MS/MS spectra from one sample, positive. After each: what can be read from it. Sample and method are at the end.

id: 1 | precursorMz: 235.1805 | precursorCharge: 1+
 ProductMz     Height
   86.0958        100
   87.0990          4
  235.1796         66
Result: Likely formula C14H22N2O ([M+H]+, ion C14H23N2O+). Elutes at 3.6 min.
Fragment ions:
  235.1796 = precursor
  86.0958 = C5H12N+ loss of C9H11NO

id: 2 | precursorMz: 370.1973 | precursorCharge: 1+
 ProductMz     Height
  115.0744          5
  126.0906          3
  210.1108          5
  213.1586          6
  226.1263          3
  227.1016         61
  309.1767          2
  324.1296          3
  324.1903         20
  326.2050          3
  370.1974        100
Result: Tentative composition C17H28N3O6+. Elutes at 3.6 min.
Fragment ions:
  370.1974 = precursor
  326.2050 = C16H28N3O4+ loss of CO2
  324.1903 = C16H26N3O4+ loss of CH2O2
  227.1016 = C10H15N2O4+ loss of C7H13NO2
  213.1586 = C11H21N2O2+ loss of C6H7NO4
  210.1108 = C11H16NO3+ loss of C6H12N2O3
  126.0906 = C7H12NO+
  115.0744 = C6H11O2+

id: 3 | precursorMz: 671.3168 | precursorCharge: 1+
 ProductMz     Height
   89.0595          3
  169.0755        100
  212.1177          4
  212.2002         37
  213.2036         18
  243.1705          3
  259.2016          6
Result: Not annotated. Elutes at 3.8 min.

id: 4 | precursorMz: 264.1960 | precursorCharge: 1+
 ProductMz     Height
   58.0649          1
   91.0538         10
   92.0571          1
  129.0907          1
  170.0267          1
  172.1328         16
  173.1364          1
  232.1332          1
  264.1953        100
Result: Likely formula C16H26NO2 ([M]+, ion C16H26NO2+). Elutes at 4.3 min.
Fragment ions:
  264.1953 = precursor
  172.1328 = C9H18NO2+ loss of C7H8
  129.0907 = C7H13O2+ loss of C9H13N
  91.0538 = C7H7+ loss of C9H19NO2
Chance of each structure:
  COC(=O)CCCCC[N+](C)(C)Cc1ccccc1 as [M]+ (in silico) 0.21
  methyl 6-[benzyl(ethyl)amino]hexanoate, CCN(CCCCCC(=O)OC)Cc1ccccc1 as [M+H]+ 0.09
  not listed 0.70

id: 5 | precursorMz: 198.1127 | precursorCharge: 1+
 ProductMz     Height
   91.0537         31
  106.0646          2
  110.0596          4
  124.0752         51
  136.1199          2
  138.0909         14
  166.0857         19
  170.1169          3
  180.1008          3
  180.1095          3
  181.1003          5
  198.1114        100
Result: Ion formula C10H16NO3+; adduct and structure open. Elutes at 4.3 min.
Fragment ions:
  198.1114 = precursor
  180.1008 = C10H14NO2+ loss of H2O
  170.1169 = C9H16NO2+ loss of CO
  166.0857 = C9H12NO2+ loss of CH4O
  138.0909 = C8H12NO+ loss of C2H4O2
  124.0752 = C7H10NO+ loss of C3H6O2
  110.0596 = C6H8NO+ loss of C4H8O2
  91.0537 = C7H7+ loss of C3H9NO3

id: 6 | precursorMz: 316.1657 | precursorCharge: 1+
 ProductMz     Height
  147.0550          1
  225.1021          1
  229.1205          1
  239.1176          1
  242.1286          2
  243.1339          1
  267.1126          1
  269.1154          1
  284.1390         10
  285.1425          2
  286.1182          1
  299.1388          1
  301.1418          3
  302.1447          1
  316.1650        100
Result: Likely formula C17H21N3O3 ([M+H]+, ion C17H22N3O3+). Elutes at 4.8 min.
Fragment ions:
  316.1650 = precursor
  301.1418 = C16H19N3O3+•
  299.1388 = C17H19N2O3+ loss of NH3
  286.1182 = C15H16N3O3+ loss of C2H6
  284.1390 = C16H18N3O2+ loss of CH4O
  267.1126 = C16H15N2O2+ loss of CH7NO
  242.1286 = C14H16N3O+ loss of C3H6O2
  239.1176 = C15H15N2O+ loss of C2H7NO2
  229.1205 = C15H17O2+ loss of C2H5N3O
  225.1021 = C14H13N2O+ loss of C3H9NO2
  147.0550 = C8H7N2O+ loss of C9H15NO2

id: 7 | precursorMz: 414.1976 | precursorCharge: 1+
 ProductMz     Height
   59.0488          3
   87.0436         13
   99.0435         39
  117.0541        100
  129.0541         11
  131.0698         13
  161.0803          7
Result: Likely formula C16H28O11 ([M+NH4]+, ion C16H32NO11+). Elutes at 4.9 min.
Fragment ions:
  161.0803 = C7H13O4+
  131.0698 = C6H11O3+
  129.0541 = C6H9O3+
  117.0541 = C5H9O3+
  99.0435 = C5H7O2+
  87.0436 = C4H7O2+

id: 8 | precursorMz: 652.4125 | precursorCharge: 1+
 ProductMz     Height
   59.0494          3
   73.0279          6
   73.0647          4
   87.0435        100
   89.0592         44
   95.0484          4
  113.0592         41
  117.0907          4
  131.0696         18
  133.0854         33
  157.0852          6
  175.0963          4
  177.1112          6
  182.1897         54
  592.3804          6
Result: Ion formula C28H62NO15+; adduct and structure open. Elutes at 4.9 min.
Fragment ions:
  182.1897 = C12H24N+
  177.1112 = C8H17O4+
  157.0852 = C8H13O3+
  133.0854 = C6H13O3+
  131.0696 = C6H11O3+
  113.0592 = C6H9O2+
  95.0484 = C6H7O+
  89.0592 = C4H9O2+
  87.0435 = C4H7O2+
  73.0279 = C3H5O2+

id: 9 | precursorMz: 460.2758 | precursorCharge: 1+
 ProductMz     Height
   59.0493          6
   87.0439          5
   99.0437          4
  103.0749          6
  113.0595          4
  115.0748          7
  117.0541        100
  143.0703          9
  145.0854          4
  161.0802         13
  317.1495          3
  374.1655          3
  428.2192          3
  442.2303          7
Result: Likely formula C19H38O11 ([M+NH4]+, ion C19H42NO11+). Elutes at 4.9 min.
Fragment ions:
  161.0802 = C7H13O4+
  143.0703 = C7H11O3+
  117.0541 = C5H9O3+
  115.0748 = C6H11O2+
  103.0749 = C5H11O2+
  87.0439 = C4H7O2+
  59.0493 = C3H7O+
Chance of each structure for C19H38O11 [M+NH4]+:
  COC(=O)COCCOCCOCCOCCOCCOCCOCCOCCO 0.16
  O=C(O)CCOCCOCCOCCOCCOCCOCCOCCOCCO 0.06
  not listed 0.78

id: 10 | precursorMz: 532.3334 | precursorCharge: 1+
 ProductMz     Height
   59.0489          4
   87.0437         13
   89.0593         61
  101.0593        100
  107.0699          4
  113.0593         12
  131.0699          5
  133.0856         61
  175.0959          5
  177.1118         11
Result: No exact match. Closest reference: undecaethylene glycol, OCCOCCOCCOCCOCCOCCOCCOCCOCCOCCOCCO ([M+NH4]+ 520.3328), shifted by +12.0000 (+C). 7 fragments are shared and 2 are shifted. So [M+NH4]+ of C23H46O12. The link is tentative. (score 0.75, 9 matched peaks). Elutes at 5.0 min.
Fragment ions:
  177.1118 = C8H17O4+
  175.0959 = C8H15O4+
  133.0856 = C6H13O3+
  131.0699 = C6H11O3+
  101.0593 = C5H9O2+
  89.0593 = C4H9O2+
  87.0437 = C4H7O2+

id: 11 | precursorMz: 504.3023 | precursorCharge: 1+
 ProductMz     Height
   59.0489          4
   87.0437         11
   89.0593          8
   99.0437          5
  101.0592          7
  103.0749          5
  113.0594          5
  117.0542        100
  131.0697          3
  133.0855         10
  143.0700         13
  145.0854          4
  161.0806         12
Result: Likely formula C21H42O12 ([M+NH4]+, ion C21H46NO12+). Elutes at 5.1 min.
Fragment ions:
  161.0806 = C7H13O4+
  145.0854 = C7H13O3+
  143.0700 = C7H11O3+
  133.0855 = C6H13O3+
  117.0542 = C5H9O3+
  113.0594 = C6H9O2+
  103.0749 = C5H11O2+
  101.0592 = C5H9O2+
  99.0437 = C5H7O2+
  89.0593 = C4H9O2+
  87.0437 = C4H7O2+
  59.0489 = C3H7O+
Chance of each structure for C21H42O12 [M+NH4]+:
  COC(=O)COCCOCCOCCOCCOCCOCCOCCOCCOCCO 0.21
  O=C(O)CCOCCOCCOCCOCCOCCOCCOCCOCCOCCO 0.15
  not listed 0.64

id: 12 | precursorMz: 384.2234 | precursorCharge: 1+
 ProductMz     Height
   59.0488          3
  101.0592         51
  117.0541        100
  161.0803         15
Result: Likely formula C16H30O9 ([M+NH4]+, ion C16H34NO9+). Elutes at 5.2 min.
Fragment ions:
  161.0803 = C7H13O4+
  117.0541 = C5H9O3+
  101.0592 = C5H9O2+
Chance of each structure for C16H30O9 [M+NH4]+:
  CCOC(=O)CCOCCOCCOCCOCCOCC(=O)OC 0.10
  COC(=O)COCCOCCOCCOCCOCCOCC(C)=O (in silico) 0.05
  not listed 0.85

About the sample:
Source given for the study: environmental samples
Mass spectrometer: LTQ Orbitrap Elite
Latitude and longitude as deposited: 32.55 N, 117.08 W
Material: seawater or river water
Extract: PPL solid-phase extraction
Setting: river water (Tijuana River)
Site: Tijuana River
Method: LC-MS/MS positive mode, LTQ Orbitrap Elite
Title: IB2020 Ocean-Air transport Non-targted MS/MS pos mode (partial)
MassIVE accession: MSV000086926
